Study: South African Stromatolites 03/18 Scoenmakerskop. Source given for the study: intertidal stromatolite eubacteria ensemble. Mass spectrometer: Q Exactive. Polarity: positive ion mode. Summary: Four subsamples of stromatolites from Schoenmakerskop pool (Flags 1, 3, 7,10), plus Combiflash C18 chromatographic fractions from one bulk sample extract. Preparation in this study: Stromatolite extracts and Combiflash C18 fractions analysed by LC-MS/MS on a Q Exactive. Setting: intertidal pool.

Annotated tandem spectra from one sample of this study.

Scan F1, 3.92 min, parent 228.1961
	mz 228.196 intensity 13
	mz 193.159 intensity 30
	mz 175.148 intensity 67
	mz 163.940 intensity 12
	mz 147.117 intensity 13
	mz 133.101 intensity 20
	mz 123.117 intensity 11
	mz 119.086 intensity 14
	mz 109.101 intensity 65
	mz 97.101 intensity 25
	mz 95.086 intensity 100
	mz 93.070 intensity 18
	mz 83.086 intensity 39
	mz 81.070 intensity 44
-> Fragment formulas: 175.148 C13H19+, 95.086 C7H11+. Composition C13H26NO2+; not identified further. Likely class: Fatty Acyls. (p = 1.00)

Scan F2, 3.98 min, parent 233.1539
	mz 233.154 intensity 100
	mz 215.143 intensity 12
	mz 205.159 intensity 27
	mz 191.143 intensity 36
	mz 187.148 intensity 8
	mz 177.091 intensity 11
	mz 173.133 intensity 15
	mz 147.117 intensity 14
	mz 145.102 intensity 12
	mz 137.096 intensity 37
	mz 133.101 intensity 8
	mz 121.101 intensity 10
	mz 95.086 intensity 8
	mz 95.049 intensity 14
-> Fragment formulas: 205.159 C14H21O+, 191.143 C13H19O+, 173.133 C13H17+, 147.117 C11H15+, 137.096 C9H13O+, 95.049 C6H7O+. Composition C15H21O2+; not identified further. (p = 1.00)

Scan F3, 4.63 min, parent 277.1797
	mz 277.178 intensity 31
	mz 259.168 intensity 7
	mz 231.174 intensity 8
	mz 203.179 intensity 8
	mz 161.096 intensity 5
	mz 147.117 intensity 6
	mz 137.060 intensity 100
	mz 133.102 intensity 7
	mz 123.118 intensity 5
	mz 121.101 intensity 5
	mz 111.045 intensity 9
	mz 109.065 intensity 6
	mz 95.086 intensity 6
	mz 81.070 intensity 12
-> Composition C17H25O3+; not identified further. (p = 1.00)

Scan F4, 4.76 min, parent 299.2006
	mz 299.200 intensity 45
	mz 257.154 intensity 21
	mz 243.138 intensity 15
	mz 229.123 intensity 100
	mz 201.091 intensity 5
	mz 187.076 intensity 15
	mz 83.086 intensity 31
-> Peaks explained: 257.154 C17H21O2+, 229.123 C15H17O2+, 83.086 C6H11+. Composition C20H27O2+; not identified further. (p = 1.00)

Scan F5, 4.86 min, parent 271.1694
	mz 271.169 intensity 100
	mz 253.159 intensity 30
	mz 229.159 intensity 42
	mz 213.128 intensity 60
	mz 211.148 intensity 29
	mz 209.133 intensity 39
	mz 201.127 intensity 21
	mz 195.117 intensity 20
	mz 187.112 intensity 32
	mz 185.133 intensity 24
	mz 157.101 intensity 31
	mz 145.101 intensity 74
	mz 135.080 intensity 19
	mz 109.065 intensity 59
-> Assigned ions: 229.159 C16H21O+, 213.128 C15H17O+, 145.101 C11H13+, 109.065 C7H9O+. Composition C18H23O2+; not identified further. (p = 1.00)

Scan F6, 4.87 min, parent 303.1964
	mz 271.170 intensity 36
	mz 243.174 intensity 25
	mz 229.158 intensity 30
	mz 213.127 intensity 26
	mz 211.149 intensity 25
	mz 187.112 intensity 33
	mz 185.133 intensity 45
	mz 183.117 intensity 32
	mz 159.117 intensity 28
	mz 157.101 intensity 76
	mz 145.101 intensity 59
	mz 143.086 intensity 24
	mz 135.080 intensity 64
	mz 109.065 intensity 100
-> Composition C19H27O3+; not identified further. (p = 1.00)

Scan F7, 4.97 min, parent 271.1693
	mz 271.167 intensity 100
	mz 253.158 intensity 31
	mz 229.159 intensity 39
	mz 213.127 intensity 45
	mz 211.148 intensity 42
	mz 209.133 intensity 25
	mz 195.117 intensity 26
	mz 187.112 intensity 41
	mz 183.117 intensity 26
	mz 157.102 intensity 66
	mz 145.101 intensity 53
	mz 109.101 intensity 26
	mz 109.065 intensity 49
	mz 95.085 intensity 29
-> No annotation.

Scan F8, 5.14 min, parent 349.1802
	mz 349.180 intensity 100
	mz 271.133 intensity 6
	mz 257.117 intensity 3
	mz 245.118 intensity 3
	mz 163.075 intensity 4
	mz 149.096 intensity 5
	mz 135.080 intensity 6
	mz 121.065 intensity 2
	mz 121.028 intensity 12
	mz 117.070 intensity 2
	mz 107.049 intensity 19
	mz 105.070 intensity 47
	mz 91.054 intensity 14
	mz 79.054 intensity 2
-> Composition C23H25O3+; not identified further. (p = 0.98)

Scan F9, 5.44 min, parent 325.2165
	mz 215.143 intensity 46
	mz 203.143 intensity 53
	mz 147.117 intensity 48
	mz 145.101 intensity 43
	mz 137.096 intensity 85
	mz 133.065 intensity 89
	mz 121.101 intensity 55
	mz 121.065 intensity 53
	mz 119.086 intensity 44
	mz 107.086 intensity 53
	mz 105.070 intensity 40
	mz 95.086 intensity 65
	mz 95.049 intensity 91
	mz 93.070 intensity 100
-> Assigned ions: 137.096 C9H13O+, 133.065 C9H9O+, 95.049 C6H7O+, 93.070 C7H9+. Composition C22H29O2+; not identified further. (p = 1.00)

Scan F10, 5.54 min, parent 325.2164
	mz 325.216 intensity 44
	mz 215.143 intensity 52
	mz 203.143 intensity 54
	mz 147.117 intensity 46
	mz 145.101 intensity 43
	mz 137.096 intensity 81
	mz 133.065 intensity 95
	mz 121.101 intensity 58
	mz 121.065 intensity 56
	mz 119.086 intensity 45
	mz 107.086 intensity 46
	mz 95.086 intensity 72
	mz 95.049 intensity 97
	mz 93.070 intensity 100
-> Fragments: 133.065 C9H9O+, 95.049 C6H7O+, 93.070 C7H9+. Composition C22H29O2+; not identified further. (p = 1.00)

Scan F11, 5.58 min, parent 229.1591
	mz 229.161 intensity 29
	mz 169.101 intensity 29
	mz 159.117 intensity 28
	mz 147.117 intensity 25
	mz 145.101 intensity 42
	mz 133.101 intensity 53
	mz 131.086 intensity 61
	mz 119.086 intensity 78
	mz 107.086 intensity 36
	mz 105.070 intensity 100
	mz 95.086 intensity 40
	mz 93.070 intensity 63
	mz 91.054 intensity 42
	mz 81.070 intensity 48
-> Composition C16H21O+; not identified further. (p = 0.99)

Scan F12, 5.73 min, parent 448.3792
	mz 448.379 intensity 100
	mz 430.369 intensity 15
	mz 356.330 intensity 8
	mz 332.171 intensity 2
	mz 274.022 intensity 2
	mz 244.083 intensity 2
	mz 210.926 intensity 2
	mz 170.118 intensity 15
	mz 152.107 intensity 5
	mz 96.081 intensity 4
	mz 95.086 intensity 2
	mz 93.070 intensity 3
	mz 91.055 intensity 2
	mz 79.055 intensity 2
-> Composition C28H50NO3+; not identified further. (p = 0.98)

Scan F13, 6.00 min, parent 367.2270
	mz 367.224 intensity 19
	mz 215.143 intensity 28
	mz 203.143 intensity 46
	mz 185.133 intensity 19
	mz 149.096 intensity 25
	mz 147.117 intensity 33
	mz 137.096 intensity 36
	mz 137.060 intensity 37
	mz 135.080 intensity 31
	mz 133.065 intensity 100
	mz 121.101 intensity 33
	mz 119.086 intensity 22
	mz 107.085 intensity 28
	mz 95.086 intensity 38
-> Fragments: 203.143 C14H19O+, 133.065 C9H9O+, 95.086 C7H11+. Composition C24H31O3+; not identified further. (p = 0.98)

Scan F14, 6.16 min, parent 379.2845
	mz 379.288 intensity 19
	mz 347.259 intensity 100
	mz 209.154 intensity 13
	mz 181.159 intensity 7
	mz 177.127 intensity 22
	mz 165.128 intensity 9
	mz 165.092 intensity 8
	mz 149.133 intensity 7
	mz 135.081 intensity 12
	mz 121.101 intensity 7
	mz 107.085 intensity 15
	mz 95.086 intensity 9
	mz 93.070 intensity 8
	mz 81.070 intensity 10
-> Composition C23H39O4+; not identified further. (p = 0.99)

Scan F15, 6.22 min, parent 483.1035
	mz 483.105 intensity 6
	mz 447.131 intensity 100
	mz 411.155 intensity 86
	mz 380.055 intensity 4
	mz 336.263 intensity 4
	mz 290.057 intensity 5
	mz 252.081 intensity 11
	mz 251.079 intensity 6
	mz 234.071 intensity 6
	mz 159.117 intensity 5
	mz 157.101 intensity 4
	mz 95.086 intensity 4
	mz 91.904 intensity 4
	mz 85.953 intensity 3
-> Unknown.

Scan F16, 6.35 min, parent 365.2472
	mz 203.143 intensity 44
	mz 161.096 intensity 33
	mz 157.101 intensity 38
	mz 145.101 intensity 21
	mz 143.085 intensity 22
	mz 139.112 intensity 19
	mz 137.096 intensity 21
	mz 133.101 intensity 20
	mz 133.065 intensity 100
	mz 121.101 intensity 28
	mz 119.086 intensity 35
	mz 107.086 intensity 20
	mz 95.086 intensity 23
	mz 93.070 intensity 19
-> Main product ions: 203.143 C14H19O+, 133.065 C9H9O+. Ion C25H33O2+, likely [M+H]+ of C25H32O2; structure open. Likely class: Prenol lipids. (p = 0.98).
Candidates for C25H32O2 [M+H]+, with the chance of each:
CC(C=O)=CC=CC=C(C)C=CC=C(C)C=CC1=C(C)C(=O)CCC1(C)C (in silico) 0.09
CC(C=CC1=C(O)CCCC1(C)C)=CC=CC(C)=Cc1ccc(O)c(C)c1 0.04
none of these 0.87

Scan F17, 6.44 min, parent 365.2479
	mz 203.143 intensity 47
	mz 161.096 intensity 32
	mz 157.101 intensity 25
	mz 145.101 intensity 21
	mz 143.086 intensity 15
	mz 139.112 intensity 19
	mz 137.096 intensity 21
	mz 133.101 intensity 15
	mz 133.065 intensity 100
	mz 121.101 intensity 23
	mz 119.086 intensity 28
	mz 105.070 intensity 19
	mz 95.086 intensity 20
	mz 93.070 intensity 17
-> Fragment formulas: 203.143 C14H19O+, 161.096 C11H13O+, 157.101 C12H13+, 145.101 C11H13+, 133.065 C9H9O+, 119.086 C9H11+. Ion C25H33O2+, likely [M+H]+ of C25H32O2; structure open. Likely class: Prenol lipids. (p = 0.99).
Candidates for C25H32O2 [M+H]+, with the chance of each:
CC(C=O)=CC=CC=C(C)C=CC=C(C)C=CC1=C(C)C(=O)CCC1(C)C (in silico) 0.09
CC(C=CC1=C(O)CCCC1(C)C)=CC=CC(C)=Cc1ccc(O)c(C)c1 0.04
none of these 0.87

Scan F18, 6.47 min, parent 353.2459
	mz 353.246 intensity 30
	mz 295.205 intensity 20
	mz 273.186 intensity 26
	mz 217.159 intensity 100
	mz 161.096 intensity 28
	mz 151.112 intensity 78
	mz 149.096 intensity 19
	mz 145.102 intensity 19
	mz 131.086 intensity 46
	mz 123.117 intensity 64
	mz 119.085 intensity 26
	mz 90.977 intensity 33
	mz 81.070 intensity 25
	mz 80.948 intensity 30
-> Composition C24H33O2+; not identified further. (p = 1.00)

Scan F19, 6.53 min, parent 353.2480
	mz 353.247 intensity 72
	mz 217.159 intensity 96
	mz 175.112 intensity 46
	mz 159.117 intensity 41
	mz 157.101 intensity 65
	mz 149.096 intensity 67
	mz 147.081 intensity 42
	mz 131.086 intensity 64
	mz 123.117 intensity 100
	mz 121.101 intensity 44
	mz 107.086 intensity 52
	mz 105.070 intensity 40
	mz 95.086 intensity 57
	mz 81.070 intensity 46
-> Composition C24H33O2+; not identified further. (p = 1.00)

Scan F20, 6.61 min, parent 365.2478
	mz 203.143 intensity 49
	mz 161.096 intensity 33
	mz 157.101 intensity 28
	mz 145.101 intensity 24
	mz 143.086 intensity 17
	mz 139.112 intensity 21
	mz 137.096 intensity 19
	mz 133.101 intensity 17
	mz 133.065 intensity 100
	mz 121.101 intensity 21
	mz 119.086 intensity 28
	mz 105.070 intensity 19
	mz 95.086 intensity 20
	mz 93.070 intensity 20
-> Ion C25H33O2+, likely [M+H]+ of C25H32O2; structure open. Likely class: Prenol lipids. (p = 0.99).
Candidates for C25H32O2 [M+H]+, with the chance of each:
CC(C=O)=CC=CC=C(C)C=CC=C(C)C=CC1=C(C)C(=O)CCC1(C)C (in silico) 0.09
CC(C=CC1=C(O)CCCC1(C)C)=CC=CC(C)=Cc1ccc(O)c(C)c1 0.04
none of these 0.87
